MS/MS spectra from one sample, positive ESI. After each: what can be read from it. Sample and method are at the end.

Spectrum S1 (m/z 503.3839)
72.0810,154 "C4H10N+";89.0597,148;113.9634,87;114.0913,668 "C6H12NO+";131.1178,999 "C6H15N2O+";133.0860,69;187.9464,85;463.2121,57;485.3756,140 "C30H49N2O3+";503.3892,425 "C30H51N2O4+ precursor"
Annotation: Likely formula C30H50N2O4 ([M+H]+, ion C30H51N2O4+). It comes off at 4.8 min.
Candidates, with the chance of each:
CC(=O)NCCCCNC(=O)CCC(C)C1CCC2C3C(O)CC4CC(=O)CCC4(C)C3CCC12C as [M+H]+ (in silico), p=11%
CC(=O)NCCCCNC(=O)CCC(C)C1CCC2C3C(O)C(O)C4CC(O)CCC4(C)C3CCC12C as [M+H-H2O]+ (in silico), p=6%
not listed, p=83%

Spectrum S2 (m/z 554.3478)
89.0597,242;120.0807,999 "C8H10N+";142.9384,210;166.0862,891 "C9H12NO2+";209.1322,157 "C16H17+";227.1429,188 "C16H19O+";241.1793,209 "C14H25O3+";317.2259,297 "C24H29+";335.2365,530 "C24H31O+";353.2481,154 "C24H33O2+"
Annotation: Likely formula C33H47NO6 ([M+H]+, ion C33H48NO6+). It comes off at 5.0 min.
Candidates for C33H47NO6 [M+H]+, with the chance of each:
CC(CCC(=O)NC(Cc1ccccc1)C(=O)O)C1CCC2C3C(=O)CC4CC(O)CCC4(C)C3CC(O)C12C (in silico), p=13%
not listed, p=87%

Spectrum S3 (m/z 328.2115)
72.0810,736 "C4H10N+";84.0808,310 "C5H10N+";85.0284,999 "C4H5O2+";89.0597,564;118.0861,310 "C5H12NO2+";133.0858,248;167.1430,206 "C11H19O+";193.1221,253 "C12H17O2+";264.1953,455 "C16H26NO2+";269.1741,300 "C15H25O4+"
Annotation: acylcarnitine; CAR 10:2;O; C17H29NO5; [M+H]+. It comes off at 5.2 min.

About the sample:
Species: Homo sapiens
Instrument: Q Exactive
Study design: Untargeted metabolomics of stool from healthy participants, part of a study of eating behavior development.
Clinical group: healthy
Material: stool
Extract: ethanol-water (9:1)
Method: C18 RP-UHPLC, Q Exactive, positive mode
Data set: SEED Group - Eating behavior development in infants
